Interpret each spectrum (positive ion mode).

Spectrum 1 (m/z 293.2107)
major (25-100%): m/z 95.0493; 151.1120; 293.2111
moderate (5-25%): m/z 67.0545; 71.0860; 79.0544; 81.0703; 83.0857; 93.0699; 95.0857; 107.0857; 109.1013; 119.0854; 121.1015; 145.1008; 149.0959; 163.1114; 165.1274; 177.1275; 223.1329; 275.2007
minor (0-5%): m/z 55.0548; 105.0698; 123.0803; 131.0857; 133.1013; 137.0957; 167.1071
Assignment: Ion formula C18H29O3+; adduct and structure open. Elutes at 4.3 min.
Fragment ions: m/z 293.2111 C18H29O3+ (precursor) | m/z 275.2007 C18H27O2+ (loss of H2O) | m/z 223.1329 C13H19O3+ (loss of C5H10) | m/z 177.1275 C12H17O+ | m/z 167.1071 C10H15O2+ | m/z 165.1274 C11H17O+ | m/z 163.1114 C11H15O+ | m/z 151.1120 C10H15O+ | m/z 149.0959 C10H13O+ | m/z 145.1008 C11H13+ | m/z 137.0957 C9H13O+ | m/z 133.1013 C10H13+ | m/z 131.0857 C10H11+ | m/z 123.0803 C8H11O+ | m/z 121.1015 C9H13+ | m/z 119.0854 C9H11+ | m/z 109.1013 C8H13+ | m/z 107.0857 C8H11+ | m/z 105.0698 C8H9+ | m/z 95.0857 C7H11+ | m/z 95.0493 C6H7O+ | m/z 93.0699 C7H9+ | m/z 83.0857 C6H11+ | m/z 81.0703 C6H9+ | m/z 79.0544 C6H7+ | m/z 71.0860 C5H11+ | m/z 67.0545 C5H7+ | m/z 55.0548 C4H7+

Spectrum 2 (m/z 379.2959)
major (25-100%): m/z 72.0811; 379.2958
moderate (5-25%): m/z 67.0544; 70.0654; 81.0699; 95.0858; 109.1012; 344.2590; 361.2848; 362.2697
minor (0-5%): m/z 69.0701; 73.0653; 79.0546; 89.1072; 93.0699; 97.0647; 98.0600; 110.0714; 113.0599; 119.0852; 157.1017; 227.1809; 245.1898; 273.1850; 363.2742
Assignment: C22H39N2O3+; most likely C22H38N2O3 as [M+H]+. No structure assigned. Elutes at 4.4 min.
Fragment ions: m/z 379.2958 C22H39N2O3+ (precursor) | m/z 362.2697 C22H36NO3+ (loss of NH3) | m/z 361.2848 C22H37N2O2+ (loss of H2O) | m/z 344.2590 C22H34NO2+ (loss of H2O + NH3) | m/z 245.1898 C17H25O+ | m/z 109.1012 C8H13+ | m/z 95.0858 C7H11+ | m/z 93.0699 C7H9+ | m/z 81.0699 C6H9+ | m/z 79.0546 C6H7+ | m/z 73.0653 C4H9O+ | m/z 72.0811 C4H10N+ | m/z 70.0654 C4H8N+ | m/z 67.0544 C5H7+

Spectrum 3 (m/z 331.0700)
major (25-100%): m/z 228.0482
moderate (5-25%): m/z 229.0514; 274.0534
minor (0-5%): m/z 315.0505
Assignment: No confident match or formula. Elutes at 4.2 min.

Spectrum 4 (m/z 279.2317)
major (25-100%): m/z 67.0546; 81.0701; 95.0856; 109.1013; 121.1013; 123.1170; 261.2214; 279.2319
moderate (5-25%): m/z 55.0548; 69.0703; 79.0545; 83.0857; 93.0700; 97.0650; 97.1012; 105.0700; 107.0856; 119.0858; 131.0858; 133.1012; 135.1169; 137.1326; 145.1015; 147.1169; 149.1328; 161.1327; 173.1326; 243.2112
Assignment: Ion formula C18H31O2+; adduct and structure open. Elutes at 4.3 min.
Fragment ions: m/z 279.2319 C18H31O2+ (precursor) | m/z 261.2214 C18H29O+ (loss of H2O) | m/z 243.2112 C18H27+ (loss of 2 H2O) | m/z 161.1327 C12H17+ | m/z 149.1328 C11H17+ | m/z 147.1169 C11H15+ | m/z 145.1015 C11H13+ | m/z 137.1326 C10H17+ | m/z 135.1169 C10H15+ | m/z 133.1012 C10H13+ | m/z 131.0858 C10H11+ | m/z 123.1170 C9H15+ | m/z 121.1013 C9H13+ | m/z 119.0858 C9H11+ | m/z 109.1013 C8H13+ | m/z 107.0856 C8H11+ | m/z 105.0700 C8H9+ | m/z 97.1012 C7H13+ | m/z 97.0650 C6H9O+ | m/z 95.0856 C7H11+ | m/z 93.0700 C7H9+ | m/z 83.0857 C6H11+ | m/z 81.0701 C6H9+ | m/z 79.0545 C6H7+ | m/z 69.0703 C5H9+ | m/z 67.0546 C5H7+ | m/z 55.0548 C4H7+

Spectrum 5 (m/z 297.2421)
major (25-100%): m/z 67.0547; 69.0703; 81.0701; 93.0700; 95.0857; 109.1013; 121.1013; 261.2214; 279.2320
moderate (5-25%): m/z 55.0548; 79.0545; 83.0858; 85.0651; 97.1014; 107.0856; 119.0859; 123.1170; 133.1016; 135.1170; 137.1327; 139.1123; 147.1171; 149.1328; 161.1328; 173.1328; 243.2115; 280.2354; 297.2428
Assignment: Ion formula C18H33O3+; adduct and structure open. Elutes at 4.3 min.
Fragment ions: m/z 297.2428 C18H33O3+ (precursor) | m/z 279.2320 C18H31O2+ (loss of H2O) | m/z 261.2214 C18H29O+ (loss of 2 H2O) | m/z 243.2115 C18H27+ (loss of 3 H2O) | m/z 161.1328 C12H17+ | m/z 149.1328 C11H17+ | m/z 147.1171 C11H15+ | m/z 139.1123 C9H15O+ | m/z 137.1327 C10H17+ | m/z 135.1170 C10H15+ | m/z 133.1016 C10H13+ | m/z 123.1170 C9H15+ | m/z 121.1013 C9H13+ | m/z 119.0859 C9H11+ | m/z 109.1013 C8H13+ | m/z 107.0856 C8H11+ | m/z 97.1014 C7H13+ | m/z 95.0857 C7H11+ | m/z 93.0700 C7H9+ | m/z 85.0651 C5H9O+ | m/z 83.0858 C6H11+ | m/z 81.0701 C6H9+ | m/z 79.0545 C6H7+ | m/z 69.0703 C5H9+ | m/z 67.0547 C5H7+ | m/z 55.0548 C4H7+

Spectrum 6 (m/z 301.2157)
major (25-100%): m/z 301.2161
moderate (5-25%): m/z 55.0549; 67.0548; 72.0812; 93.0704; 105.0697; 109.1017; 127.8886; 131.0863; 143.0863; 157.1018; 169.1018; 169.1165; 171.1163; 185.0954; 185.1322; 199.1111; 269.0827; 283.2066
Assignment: Ion formula C20H29O2+; adduct and structure open. Elutes at 4.4 min.
Fragment ions: m/z 301.2161 C20H29O2+ (precursor) | m/z 283.2066 C20H27O+ (loss of H2O) | m/z 199.1111 C14H15O+ | m/z 185.1322 C14H17+ | m/z 185.0954 C13H13O+ | m/z 171.1163 C13H15+ | m/z 169.1018 C13H13+ | m/z 157.1018 C12H13+ | m/z 143.0863 C11H11+ | m/z 131.0863 C10H11+ | m/z 109.1017 C8H13+ | m/z 105.0697 C8H9+ | m/z 93.0704 C7H9+ | m/z 67.0548 C5H7+ | m/z 55.0549 C4H7+

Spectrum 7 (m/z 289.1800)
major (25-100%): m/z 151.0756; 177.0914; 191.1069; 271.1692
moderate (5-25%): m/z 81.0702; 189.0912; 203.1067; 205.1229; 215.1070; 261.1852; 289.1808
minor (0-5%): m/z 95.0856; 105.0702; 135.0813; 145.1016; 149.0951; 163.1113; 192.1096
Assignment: Ion formula C18H25O3+; adduct and structure open. Elutes at 4.2 min.
Fragment ions: m/z 289.1808 C18H25O3+ (precursor) | m/z 271.1692 C18H23O2+ (loss of H2O) | m/z 261.1852 C17H25O2+ (loss of CO) | m/z 215.1070 C14H15O2+ (loss of C4H10O) | m/z 205.1229 C13H17O2+ (loss of C5H8O) | m/z 203.1067 C13H15O2+ (loss of C5H10O) | m/z 191.1069 C12H15O2+ (loss of C6H10O) | m/z 189.0912 C12H13O2+ | m/z 177.0914 C11H13O2+ | m/z 151.0756 C9H11O2+ | m/z 145.1016 C11H13+ | m/z 95.0856 C7H11+ | m/z 81.0702 C6H9+

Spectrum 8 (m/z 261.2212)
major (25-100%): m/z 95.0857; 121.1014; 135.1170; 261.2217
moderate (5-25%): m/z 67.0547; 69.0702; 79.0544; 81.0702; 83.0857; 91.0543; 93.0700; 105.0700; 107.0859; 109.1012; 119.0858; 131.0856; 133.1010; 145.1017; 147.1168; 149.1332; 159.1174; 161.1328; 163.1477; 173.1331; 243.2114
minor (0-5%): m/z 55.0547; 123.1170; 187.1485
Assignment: Ion formula C18H29O+; adduct and structure open. Elutes at 4.3 min.
Fragment ions: m/z 261.2217 C18H29O+ (precursor) | m/z 243.2114 C18H27+ (loss of H2O) | m/z 187.1485 C14H19+ (loss of C4H10O) | m/z 173.1331 C13H17+ (loss of C5H12O) | m/z 163.1477 C12H19+ (loss of C6H10O) | m/z 161.1328 C12H17+ | m/z 159.1174 C12H15+ | m/z 149.1332 C11H17+ | m/z 147.1168 C11H15+ | m/z 145.1017 C11H13+ | m/z 135.1170 C10H15+ | m/z 133.1010 C10H13+ | m/z 131.0856 C10H11+ | m/z 123.1170 C9H15+ | m/z 121.1014 C9H13+ | m/z 119.0858 C9H11+ | m/z 109.1012 C8H13+ | m/z 107.0859 C8H11+ | m/z 105.0700 C8H9+ | m/z 95.0857 C7H11+ | m/z 93.0700 C7H9+ | m/z 91.0543 C7H7+ | m/z 83.0857 C6H11+ | m/z 81.0702 C6H9+ | m/z 79.0544 C6H7+ | m/z 69.0702 C5H9+ | m/z 67.0547 C5H7+ | m/z 55.0547 C4H7+

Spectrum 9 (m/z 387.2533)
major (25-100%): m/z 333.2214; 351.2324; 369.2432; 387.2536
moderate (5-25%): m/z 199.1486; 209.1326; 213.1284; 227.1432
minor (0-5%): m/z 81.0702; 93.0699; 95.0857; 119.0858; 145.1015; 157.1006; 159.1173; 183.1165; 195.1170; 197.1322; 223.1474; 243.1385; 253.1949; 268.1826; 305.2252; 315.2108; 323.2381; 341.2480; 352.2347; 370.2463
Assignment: Ion formula C24H35O4+; adduct and structure open. Class: Steroids and steroid derivatives. Elutes at 4.4 min.
Fragment ions: m/z 387.2536 C24H35O4+ (precursor) | m/z 369.2432 C24H33O3+ (loss of H2O) | m/z 351.2324 C24H31O2+ (loss of 2 H2O) | m/z 341.2480 C23H33O2+ (loss of CH2O2) | m/z 333.2214 C24H29O+ (loss of 3 H2O) | m/z 323.2381 C23H31O+ (loss of CH2O2 + H2O) | m/z 315.2108 C24H27+ (loss of H8O4) | m/z 253.1949 C19H25+ | m/z 243.1385 C16H19O2+ | m/z 227.1432 C16H19O+ | m/z 213.1284 C15H17O+ | m/z 209.1326 C16H17+ | m/z 199.1486 C15H19+ | m/z 197.1322 C15H17+ | m/z 195.1170 C15H15+ | m/z 183.1165 C14H15+ | m/z 159.1173 C12H15+ | m/z 157.1006 C12H13+ | m/z 145.1015 C11H13+ | m/z 119.0858 C9H11+ | m/z 95.0857 C7H11+ | m/z 93.0699 C7H9+ | m/z 81.0702 C6H9+

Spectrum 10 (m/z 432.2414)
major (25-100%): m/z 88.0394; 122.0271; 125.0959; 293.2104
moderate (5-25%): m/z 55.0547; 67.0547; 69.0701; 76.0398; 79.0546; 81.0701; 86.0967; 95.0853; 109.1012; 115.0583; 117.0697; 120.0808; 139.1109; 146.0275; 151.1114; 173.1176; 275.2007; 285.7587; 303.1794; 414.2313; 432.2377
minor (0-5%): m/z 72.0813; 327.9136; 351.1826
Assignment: Formula C21H37NO6S ([M+H]+), rings plus double bonds: 4. No structure assigned. Elutes at 4.4 min.
Fragment ions: m/z 432.2377 C21H38NO6S+ (precursor) | m/z 414.2313 C21H36NO5S+ (loss of H2O) | m/z 351.1826 C16H31O6S+ (loss of C5H7N) | m/z 293.2104 C18H29O3+ | m/z 275.2007 C18H27O2+ | m/z 173.1176 C9H17O3+ | m/z 151.1114 C10H15O+ | m/z 146.0275 C5H8NO2S+ | m/z 125.0959 C8H13O+ | m/z 122.0271 C3H8NO2S+ | m/z 120.0808 C8H10N+ | m/z 117.0697 C9H9+ | m/z 115.0583 C6H11S+ | m/z 109.1012 C8H13+ | m/z 95.0853 C7H11+ | m/z 88.0394 C3H6NO2+ | m/z 86.0967 C5H12N+ | m/z 81.0701 C6H9+ | m/z 79.0546 C6H7+ | m/z 76.0398 C2H6NO2+ | m/z 72.0813 C4H10N+ | m/z 69.0701 C5H9+ | m/z 67.0547 C5H7+ | m/z 55.0547 C4H7+

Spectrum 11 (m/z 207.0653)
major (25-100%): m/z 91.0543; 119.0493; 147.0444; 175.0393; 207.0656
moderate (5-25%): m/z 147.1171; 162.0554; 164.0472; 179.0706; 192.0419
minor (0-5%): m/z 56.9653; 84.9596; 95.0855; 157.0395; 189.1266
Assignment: [M+H-H2O]+, C11H12O5, COc1cc(C=CC(=O)O)cc(OC)c1O, Sinapic acid [level 2]. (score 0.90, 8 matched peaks). Elutes at 4.4 min.
Fragment ions: m/z 207.0656 C11H11O4+ (precursor) | m/z 192.0419 C10H8O4+• | m/z 179.0706 C10H11O3+ (loss of CO) | m/z 175.0393 C10H7O3+ (loss of CH4O) | m/z 147.0444 C9H7O2+ coumaroyl acylium | m/z 119.0493 C8H7O+ (loss of C3H4O3) | m/z 91.0543 C7H7+ benzyl/tropylium

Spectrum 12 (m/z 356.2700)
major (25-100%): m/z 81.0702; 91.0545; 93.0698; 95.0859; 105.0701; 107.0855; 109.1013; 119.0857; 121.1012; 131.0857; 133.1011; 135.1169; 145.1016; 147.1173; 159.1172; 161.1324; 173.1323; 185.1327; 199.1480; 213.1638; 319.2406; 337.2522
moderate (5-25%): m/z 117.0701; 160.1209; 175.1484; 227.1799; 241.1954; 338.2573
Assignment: Level 4: C22H33N3O | [M+H]+. Elutes at 4.4 min.
Fragment ions: m/z 337.2522 C22H31N3+• | m/z 241.1954 C18H25+ | m/z 227.1799 C17H23+ | m/z 213.1638 C16H21+ | m/z 199.1480 C15H19+ | m/z 185.1327 C14H17+ | m/z 175.1484 C13H19+ | m/z 173.1323 C13H17+ | m/z 161.1324 C12H17+ | m/z 159.1172 C12H15+ | m/z 147.1173 C11H15+ | m/z 145.1016 C11H13+ | m/z 135.1169 C10H15+ | m/z 133.1011 C10H13+ | m/z 131.0857 C10H11+ | m/z 121.1012 C9H13+ | m/z 119.0857 C9H11+ | m/z 117.0701 C9H9+ | m/z 109.1013 C8H13+ | m/z 107.0855 C8H11+ | m/z 105.0701 C8H9+ | m/z 95.0859 C7H11+ | m/z 93.0698 C7H9+ | m/z 91.0545 C7H7+ | m/z 81.0702 C6H9+

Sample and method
Organism or sample type: Mus musculus
Acquired on: Q Exactive
Material: ileum
Method: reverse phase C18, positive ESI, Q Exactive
Extract: methanol-water (1:1)
Study: ABX 3D Mouse Plates 1-16
